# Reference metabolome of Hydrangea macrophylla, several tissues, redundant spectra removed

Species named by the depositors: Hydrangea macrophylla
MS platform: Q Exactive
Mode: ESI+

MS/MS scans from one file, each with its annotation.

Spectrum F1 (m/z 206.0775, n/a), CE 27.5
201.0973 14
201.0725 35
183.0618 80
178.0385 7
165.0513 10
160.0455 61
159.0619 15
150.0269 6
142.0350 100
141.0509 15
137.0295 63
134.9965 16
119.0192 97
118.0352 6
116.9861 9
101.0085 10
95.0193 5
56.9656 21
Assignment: No confident match or formula.

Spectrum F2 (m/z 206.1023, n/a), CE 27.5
206.1021 50 C8H16NO5+ precursor
170.0813 66 C8H12NO3+ loss of 2 H2O
160.0971 64 C7H14NO3+ loss of CH2O2
146.9965 34
142.0864 68 C7H12NO2+ loss of CH2O2 + H2O
134.9966 41
128.0232 64
124.0759 56 C7H10NO+ loss of CH6O4
119.0181 51
116.9863 58
113.0239 35 C5H5O3+ loss of C3H11NO2
98.9758 61
96.0813 100 C6H10N+
85.0291 66 C4H5O2+
84.0451 98 C4H6NO+
73.0292 46 C3H5O2+
69.0343 54 C4H5O+
56.9657 83
Assignment: C8H16NO5+; most likely C8H15NO5 as [M+H]+. No structure assigned. Confidence 0.94.

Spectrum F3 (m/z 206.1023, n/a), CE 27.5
206.1021 50 C8H16NO5+ precursor
170.0813 66 C8H12NO3+ loss of 2 H2O
160.0971 64 C7H14NO3+ loss of CH2O2
146.9965 34
142.0864 68 C7H12NO2+ loss of CH2O2 + H2O
134.9966 41
128.0232 64
124.0759 56 C7H10NO+ loss of CH6O4
119.0181 51
116.9863 58
113.0239 35 C5H5O3+ loss of C3H11NO2
98.9758 61
96.0813 100 C6H10N+
85.0291 66 C4H5O2+
84.0451 98 C4H6NO+
73.0292 46 C3H5O2+
69.0343 54 C4H5O+
56.9657 83
Assignment: C8H16NO5+; most likely C8H15NO5 as [M+H]+. No structure assigned. Confidence 0.94.

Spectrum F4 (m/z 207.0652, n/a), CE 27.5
207.0651 50 C11H11O4+ precursor
192.0417 31 C10H8O4+•
179.0701 8 C10H11O3+ loss of CO
175.0391 89 C10H7O3+ loss of CH4O
164.0469 8
157.0399 7
149.0234 15 C8H5O3+ loss of C3H6O
147.0441 71 C9H7O2+ coumaroyl acylium
132.0209 7
119.0494 100 C8H7O+ loss of C3H4O3
118.0417 12 C8H6O+•
91.0548 100 C7H7+ benzyl/tropylium
89.0391 5 C7H5+
65.0394 9 C5H5+
Assignment: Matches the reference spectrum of Sinapic acid. Formula C11H12O5, ion [M+H-H2O]+, structure COc1cc(C=CC(=O)O)cc(OC)c1O.

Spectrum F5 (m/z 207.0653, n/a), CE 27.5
207.0652 54 C11H11O4+ precursor
192.0418 34 C10H8O4+•
189.1275 14
179.0703 8 C10H11O3+ loss of CO
175.0391 87 C10H7O3+ loss of CH4O
164.0471 9
161.1326 21
149.0963 14
149.0234 14 C8H5O3+ loss of C3H6O
147.0442 77 C9H7O2+ loss of C2H4O2
123.0807 10 C8H11O+ loss of C3O3
119.0858 13 C9H11+ loss of C2O4
119.0495 90 C8H7O+ loss of C3H4O3
118.0417 11 C8H6O+•
105.0704 10 C8H9+
95.0861 14
91.0548 100 C7H7+
65.0394 10 C5H5+
Assignment: The ion is C11H11O4+. Confidence 1.00.

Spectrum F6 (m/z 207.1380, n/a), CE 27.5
207.1380 23 C13H19O2+ precursor
189.1273 12 C13H17O+ loss of H2O
171.1169 19 C13H15+ loss of 2 H2O
161.1325 8 C12H17+ loss of CH2O2
147.1168 53 C11H15+ loss of C2H4O2
145.1012 9 C11H13+ loss of C2H6O2
129.0701 9 C10H9+ loss of C3H10O2
119.0859 17 C9H11+ loss of C4H8O2
107.0860 11 C8H11+
105.0703 28 C8H9+
95.0861 11 C7H11+
95.0497 18 C6H7O+
93.0704 100 C7H9+
91.0548 52 C7H7+
81.0705 21 C6H9+
79.0549 49 C6H7+
67.0551 27 C5H7+
55.0551 7 C4H7+
Assignment: The ion is C13H19O2+. Confidence 1.00.

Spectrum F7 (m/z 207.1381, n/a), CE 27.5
207.1380 100 C13H19O2+ precursor
189.1275 46 C13H17O+ loss of H2O
179.0703 35
164.0469 45
149.0963 35 C10H13O+ loss of C3H6O
149.0233 34
147.1169 52 C11H15+ loss of C2H4O2
147.0442 49
133.1013 35 C10H13+ loss of C3H6O2
123.0807 47 C8H11O+ loss of C5H8O
119.0858 70 C9H11+ loss of C4H8O2
119.0494 48 C8H7O+ loss of C5H12O
109.0652 35 C7H9O+ loss of C6H10O
107.0860 41 C8H11+
105.0703 79 C8H9+
95.0861 46 C7H11+
91.0548 71 C7H7+
81.0706 36 C6H9+
Assignment: The ion is C13H19O2+. Confidence 0.99.

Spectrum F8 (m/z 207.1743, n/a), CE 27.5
207.1745 73 C14H23O+ precursor
189.1638 75 C14H21+ loss of H2O
161.1326 27 C12H17+ loss of C2H6O
149.0961 30 C10H13O+ loss of C4H10
147.1169 48 C11H15+ loss of C3H8O
147.0442 31
135.1169 91 C10H15+ loss of C4H8O
133.1013 48 C10H13+ loss of C4H10O
123.0807 49 C8H11O+ loss of C6H12
121.1014 36 C9H13+ loss of C5H10O
119.0858 68 C9H11+ loss of C5H12O
107.0859 82 C8H11+
105.0703 52 C8H9+
95.0860 100 C7H11+
93.0704 49 C7H9+
91.0547 36 C7H7+
81.0706 49 C6H9+
67.0550 47 C5H7+
Assignment: The ion is C14H23O+. Confidence 1.00.

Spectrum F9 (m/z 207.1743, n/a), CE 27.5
207.1745 65 C14H23O+ precursor
189.1638 83 C14H21+ loss of H2O
163.1481 18 C12H19+ loss of C2H4O
151.1115 15 C10H15O+ loss of C4H8
147.1169 34 C11H15+ loss of C3H8O
135.1169 100 C10H15+ loss of C4H8O
133.1013 45 C10H13+ loss of C4H10O
123.0806 16 C8H11O+ loss of C6H12
121.1013 14 C9H13+ loss of C5H10O
119.0858 36 C9H11+ loss of C5H12O
109.1015 15 C8H13+ loss of C6H10O
107.0859 62 C8H11+
105.0703 30 C8H9+
95.0860 35 C7H11+
93.0704 29 C7H9+
91.0549 15 C7H7+
81.0705 19 C6H9+
67.0551 13 C5H7+
Assignment: Level 3: related to the [M+H-2H2O]+ ion of Dihydrojasmonic Acid, CCCCCC1C(=O)CCC1CC(=O)O, with +C2H6 (+30.0470 Da). Ion formula C14H23O+. The formula is firmer than the structure.

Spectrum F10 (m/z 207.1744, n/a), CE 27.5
207.1742 61 C14H23O+ precursor
147.1168 23 C11H15+ loss of C3H8O
133.1012 17 C10H13+ loss of C4H10O
123.0807 20 C8H11O+ loss of C6H12
121.1014 44 C9H13+ loss of C5H10O
119.0858 26 C9H11+ loss of C5H12O
109.1015 26 C8H13+ loss of C6H10O
107.0859 44 C8H11+
105.0704 23 C8H9+
95.0861 98 C7H11+
93.0704 45 C7H9+
91.0548 38 C7H7+
81.0706 82 C6H9+
81.0342 19 C5H5O+
79.0549 59 C6H7+
69.0707 23 C5H9+
67.0551 100 C5H7+
55.0551 27 C4H7+
Assignment: The ion is C14H23O+. Confidence 1.00.

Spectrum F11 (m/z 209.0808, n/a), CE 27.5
209.0806 24 C11H13O4+ precursor
191.1432 15
181.0858 19 C10H13O3+ loss of CO
177.0548 45 C10H9O3+ loss of CH4O
153.0910 18 C9H13O2+ loss of C2O2
149.0598 100 C9H9O2+ loss of C2H4O2
134.0361 15 C8H6O2+•
125.0599 21 C7H9O2+ loss of C4H4O2
121.0650 88 C8H9O+ loss of C3H4O3
106.0417 80 C7H6O+•
103.0547 23 C8H7+
95.0497 27 C6H7O+
93.0704 26 C7H9+
93.0340 31 C6H5O+
91.0548 50 C7H7+
79.0549 18 C6H7+
67.0550 15 C5H7+
55.0187 17 C3H3O+
Assignment: The ion is C11H13O4+. Confidence 1.00.

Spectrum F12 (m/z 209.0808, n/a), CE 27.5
177.0546 31 C10H9O3+ loss of CH4O
167.0704 40 C9H11O3+ loss of C2H2O
165.0547 26 C9H9O3+ loss of C2H4O
149.0598 27 C9H9O2+ loss of C2H4O2
141.0546 11 C7H9O3+ loss of C4H4O
135.0441 12 C8H7O2+ loss of C3H6O2
121.0651 38 C8H9O+ loss of C3H4O3
109.0651 14 C7H9O+
109.0288 100 C6H5O2+
107.0496 77 C7H7O+
103.0546 14 C8H7+
95.0497 25 C6H7O+
93.0705 22 C7H9+
91.0548 16 C7H7+
81.0342 10 C5H5O+
79.0549 43 C6H7+
67.0551 10 C5H7+
55.0187 27 C3H3O+
Assignment: The ion is C11H13O4+. Confidence 1.00.

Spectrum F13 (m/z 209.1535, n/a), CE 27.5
209.1536 27 C13H21O2+ precursor
191.1433 11 C13H19O+ loss of H2O
167.1432 38 C11H19O+ loss of C2H2O
163.1482 23 C12H19+ loss of CH2O2
153.0909 10 C9H13O2+ loss of C4H8
151.1118 21 C10H15O+ loss of C3H6O
121.1014 100 C9H13+ loss of C4H8O2
109.1016 11 C8H13+
109.0651 10 C7H9O+
107.0860 32 C8H11+
99.0444 8 C5H7O2+
95.0496 35 C6H7O+
93.0704 27 C7H9+
83.0862 21 C6H11+
83.0498 42 C5H7O+
81.0706 9 C6H9+
69.0707 9 C5H9+
55.0551 32 C4H7+
Assignment: The ion is C13H21O2+. Confidence 1.00.

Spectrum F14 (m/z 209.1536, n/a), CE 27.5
209.1522 28 C13H21O2+ precursor
191.1431 12 C13H19O+ loss of H2O
167.1432 50 C11H19O+ loss of C2H2O
163.1483 20 C12H19+ loss of CH2O2
153.0910 22 C9H13O2+ loss of C4H8
151.1118 28 C10H15O+ loss of C3H6O
125.0964 10 C8H13O+ loss of C5H8O
121.1015 100 C9H13+ loss of C4H8O2
109.1016 20 C8H13+
109.0652 26 C7H9O+
107.0860 40 C8H11+
99.0445 14 C5H7O2+
95.0497 75 C6H7O+
93.0704 30 C7H9+
83.0862 33 C6H11+
83.0498 63 C5H7O+
81.0706 13 C6H9+
55.0551 60 C4H7+
Assignment: The ion is C13H21O2+. Confidence 1.00.

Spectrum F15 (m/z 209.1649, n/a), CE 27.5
209.1650 100 C12H21N2O+ precursor
192.1384 11 C12H18NO+ loss of NH3
126.0916 100 C7H12NO+ loss of C5H9N
84.0815 31 C5H10N+
Assignment: C12H21N2O+; most likely C12H20N2O as [M+H]+. No structure assigned. Confidence 0.84.

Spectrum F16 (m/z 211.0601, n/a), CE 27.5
167.0704 45 C9H11O3+ loss of CO2
167.0341 10 C8H7O4+ loss of C2H4O
151.0390 79 C8H7O3+ loss of C2H4O2
133.0648 7 C9H9O+ loss of CH2O4
125.0235 46 C6H5O3+ loss of C4H6O2
123.0443 41 C7H7O2+ loss of C3H4O3
123.0081 6
109.0652 6 C7H9O+
105.0703 10 C8H9+
97.0289 21 C5H5O2+
95.0497 100 C6H7O+
93.0704 7 C7H9+
91.0548 8 C7H7+
83.0498 11 C5H7O+
81.0706 14 C6H9+
79.0549 7 C6H7+
69.0343 6 C4H5O+
67.0551 19 C5H7+
Assignment: The ion is C10H11O5+. Confidence 1.00.

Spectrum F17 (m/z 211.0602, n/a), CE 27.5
179.0704 10
167.0704 30 C9H11O3+ loss of CO2
167.0341 9 C8H7O4+ loss of C2H4O
151.0391 81 C8H7O3+ loss of C2H4O2
133.0649 13 C9H9O+ loss of CH2O4
125.0236 44 C6H5O3+ loss of C4H6O2
123.0443 34 C7H7O2+ loss of C3H4O3
109.0652 9 C7H9O+
105.0703 15 C8H9+
97.0290 21 C5H5O2+
95.0497 100 C6H7O+
93.0705 10 C7H9+
91.0548 9 C7H7+
83.0498 22 C5H7O+
81.0706 24 C6H9+
79.0550 9 C6H7+
69.0343 7 C4H5O+
67.0551 20 C5H7+
Assignment: The ion is C10H11O5+. Confidence 1.00.

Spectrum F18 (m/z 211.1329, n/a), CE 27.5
211.1328 16 C12H19O3+ precursor
193.1226 36 C12H17O2+ loss of H2O
157.1013 16 C12H13+ loss of 3 H2O
147.1170 16 C11H15+ loss of CH2O2 + H2O
133.1014 15 C10H13+ loss of C2H6O3
119.0858 21 C9H11+ loss of C3H8O3
105.0704 25 C8H9+
95.0861 17 C7H11+
95.0497 35 C6H7O+
93.0704 22 C7H9+
91.0548 33 C7H7+
83.0862 33 C6H11+
83.0498 52 C5H7O+
81.0706 39 C6H9+
81.0342 100 C5H5O+
79.0549 39 C6H7+
67.0550 34 C5H7+
55.0551 42 C4H7+
Assignment: The ion is C12H19O3+. Confidence 1.00.
Possible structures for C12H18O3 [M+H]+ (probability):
0.47 2-furan-octanoic acid, O=C(O)CCCCCCCc1ccco1
0.53 something else

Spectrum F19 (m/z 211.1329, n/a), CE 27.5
211.1326 17 C12H19O3+ precursor
193.1224 38 C12H17O2+ loss of H2O
175.1119 16 C12H15O+ loss of 2 H2O
157.1012 17 C12H13+ loss of 3 H2O
147.1169 17 C11H15+ loss of CH2O2 + H2O
119.0859 22 C9H11+ loss of C3H8O3
105.0703 25 C8H9+
95.0860 15 C7H11+
95.0497 36 C6H7O+
93.0704 19 C7H9+
91.0548 33 C7H7+
83.0862 35 C6H11+
83.0498 47 C5H7O+
81.0705 39 C6H9+
81.0342 100 C5H5O+
79.0549 34 C6H7+
67.0551 31 C5H7+
55.0551 40 C4H7+
Assignment: The ion is C12H19O3+. Confidence 1.00.
Possible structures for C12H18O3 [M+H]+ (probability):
0.47 2-furan-octanoic acid, O=C(O)CCCCCCCc1ccco1
0.53 something else

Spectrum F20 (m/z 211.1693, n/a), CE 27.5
211.1693 100 C13H23O2+ precursor
175.1482 52 C13H19+ loss of 2 H2O
135.1169 99 C10H15+ loss of C3H8O2
133.1014 41 C10H13+ loss of C3H10O2
123.1171 96 C9H15+ loss of C4H8O2
121.1014 40 C9H13+ loss of C4H10O2
119.0858 50
107.0860 48 C8H11+
95.0861 71 C7H11+
93.0705 65 C7H9+
91.0549 38 C7H7+
83.0498 39 C5H7O+
81.0706 72 C6H9+
81.0342 68 C5H5O+
71.0499 82 C4H7O+
69.0707 46 C5H9+
67.0551 41 C5H7+
55.0551 44 C4H7+
Assignment: C13H23O2+; most likely C13H22O2 as [M+H]+. No structure assigned. Confidence 0.96.

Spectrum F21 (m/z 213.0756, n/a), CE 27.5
195.0658 5 C10H11O4+ loss of H2O
177.0544 8 C10H9O3+ loss of 2 H2O
153.0545 8 C8H9O3+ loss of C2H4O2
151.0390 62 C8H7O3+ loss of C2H6O2
149.0598 13 C9H9O2+ loss of CH2O2 + H2O
133.0287 11 C8H5O2+ loss of C2H8O3
125.0236 12 C6H5O3+ loss of C4H8O2
123.0442 10 C7H7O2+ loss of C3H6O3
121.0650 6 C8H9O+ loss of C2H4O4
109.0654 5 C7H9O+
109.0289 14 C6H5O2+
107.0496 100 C7H7O+
103.0543 8 C8H7+
97.0290 7 C5H5O2+
95.0497 40 C6H7O+
81.0706 5 C6H9+
79.0549 29 C6H7+
53.0395 6 C4H5+
Assignment: The ion is C10H13O5+. Confidence 1.00.

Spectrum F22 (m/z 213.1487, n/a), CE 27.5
213.1483 100 C12H21O3+ precursor
195.1381 42 C12H19O2+ loss of H2O
125.0963 41 C8H13O+ loss of C4H8O2
109.1016 15 C8H13+
107.0859 24 C8H11+
97.1017 65 C7H13+
97.0653 100 C6H9O+
95.0861 12 C7H11+
93.0705 19 C7H9+
85.0654 10 C5H9O+
83.0862 49 C6H11+
81.0706 29 C6H9+
79.0549 22 C6H7+
71.0499 72 C4H7O+
69.0707 16 C5H9+
67.0551 30 C5H7+
55.0551 83 C4H7+
55.0188 16 C3H3O+
Assignment: The ion is C12H21O3+. Confidence 1.00.

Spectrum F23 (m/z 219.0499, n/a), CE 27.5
219.0495 9 C8H11O7+ precursor
203.1431 45
187.0236 12 C7H7O6+ loss of CH4O
159.0289 100 C6H7O5+ loss of C2H4O2
134.9966 5
133.1011 7
131.0341 15 C5H7O4+ loss of C3H4O3
121.1014 11
119.0857 7
103.0394 72 C4H7O3+
93.0706 6
89.0239 9 C3H5O3+
87.0447 21 C4H7O2+
81.0706 5
75.0448 58 C3H7O2+
71.0135 39 C3H3O2+
61.0293 26 C2H5O2+
55.0188 6 C3H3O+
Assignment: C8H11O7+; most likely C8H10O7 as [M+H]+. No structure assigned. Confidence 0.92.

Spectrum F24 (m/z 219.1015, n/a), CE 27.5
219.1010 71 C13H15O3+ precursor
201.1046 86
189.0910 100 C12H13O2+ loss of CH2O
186.0666 19
175.0753 14 C11H11O2+ loss of C2H4O
174.0677 88 C11H10O2+•
169.0647 16 C12H9O+ loss of CH6O2
160.0632 25
159.0806 32 C11H11O+ loss of C2H4O2
158.0726 23 C11H10O+•
157.0649 25 C11H9O+ loss of C2H6O2
145.0649 12 C10H9O+ loss of C3H6O2
141.0699 42 C11H9+ loss of C2H6O3
131.0857 36 C10H11+ loss of C3H4O3
129.0701 48 C10H9+ loss of C3H6O3
128.0622 11 C10H8+•
115.0545 12 C9H7+
91.0548 14 C7H7+
Assignment: The ion is C13H15O3+. Confidence 1.00.

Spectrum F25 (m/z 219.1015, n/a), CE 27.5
219.1016 100 C13H15O3+ precursor
203.1432 12
201.0909 42 C13H13O2+ loss of H2O
189.0911 94 C12H13O2+ loss of CH2O
186.0675 20 C12H10O2+•
175.0751 12 C11H11O2+ loss of C2H4O
174.0677 74 C11H10O2+•
169.0646 14 C12H9O+ loss of CH6O2
159.0806 29 C11H11O+ loss of C2H4O2
158.0727 20 C11H10O+•
157.0650 21 C11H9O+ loss of C2H6O2
141.0699 35 C11H9+ loss of C2H6O3
133.1013 16 C10H13+ loss of C3H2O3
131.0856 43 C10H11+ loss of C3H4O3
129.0701 42 C10H9+ loss of C3H6O3
115.0544 12 C9H7+
105.0703 12 C8H9+
91.0548 14 C7H7+
Assignment: The ion is C13H15O3+. Confidence 1.00.

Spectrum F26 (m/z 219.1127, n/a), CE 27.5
219.1132 23 C12H15N2O2+ precursor
201.1024 23 C12H13N2O+ loss of H2O
177.0661 5 C9H9N2O2+ loss of C3H6
159.0554 8 C9H7N2O+ loss of C3H8O
147.0553 100 C8H7N2O+ loss of C4H8O
129.0449 9 C8H5N2+ loss of C4H10O2
55.0551 15 C4H7+
Assignment: C12H15N2O2+; most likely C12H14N2O2 as [M+H]+. No structure assigned. Confidence 0.97.
Possible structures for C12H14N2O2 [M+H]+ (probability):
0.15 3-(4-hydroxybutyl)quinazolin-4-one, O=c1c2ccccc2ncn1CCCCO
0.05 3-(3-hydroxy-2-methylpropyl)quinazolin-4-one, CC(CO)Cn1cnc2ccccc2c1=O
0.03 3-(2-hydroxy-2-methylpropyl)quinazolin-4-one, CC(C)(O)Cn1cnc2ccccc2c1=O
0.77 something else

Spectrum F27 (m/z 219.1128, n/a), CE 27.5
219.1136 17 C12H15N2O2+ precursor
147.0553 100 C8H7N2O+ loss of C4H8O
55.0551 5 C4H7+
Assignment: C12H15N2O2+; most likely C12H14N2O2 as [M+H]+. No structure assigned. Confidence 0.97.
Possible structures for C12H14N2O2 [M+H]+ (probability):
0.15 3-(4-hydroxybutyl)quinazolin-4-one, O=c1c2ccccc2ncn1CCCCO
0.05 3-(3-hydroxy-2-methylpropyl)quinazolin-4-one, CC(CO)Cn1cnc2ccccc2c1=O
0.03 3-(2-hydroxy-2-methylpropyl)quinazolin-4-one, CC(C)(O)Cn1cnc2ccccc2c1=O
0.77 something else

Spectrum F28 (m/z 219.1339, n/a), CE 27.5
219.1342 9 C9H19N2O4+ precursor
203.1432 6
201.1235 5 C9H17N2O3+ loss of H2O
173.1285 25 C8H17N2O2+ loss of CH2O2
132.1020 51 C6H14NO2+ loss of C3H5NO2
86.0970 67 C5H12N+
60.0452 100 C2H6NO+
Assignment: Putatively Serylleucine (C9H18N2O4, [M+H]+): CC(C)CC(NC(=O)C(N)CO)C(=O)O Isomers are not excluded.

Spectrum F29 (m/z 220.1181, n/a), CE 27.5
220.1182 28 C9H18NO5+ precursor
202.1076 30 C9H16NO4+ loss of H2O
184.0968 19 C9H14NO3+ loss of 2 H2O
142.0864 8 C7H12NO2+ loss of C2H6O3
124.0759 18 C7H10NO+ loss of C2H8O4
116.0346 16 C4H6NO3+
103.0759 8 C5H11O2+
98.0242 15 C4H4NO2+
95.0497 7 C6H7O+
90.0556 100 C3H8NO2+
85.0655 10 C5H9O+
72.0451 16 C3H6NO+
70.0295 6 C3H4NO+
69.0706 6 C5H9+
67.0550 5 C5H7+
59.0500 5 C3H7O+
57.0707 7 C4H9+
Assignment: Putatively pantothenic acid (C9H17NO5, [M+H]+): OC(C(=O)NCCC(=O)O)C(C)(C)CO
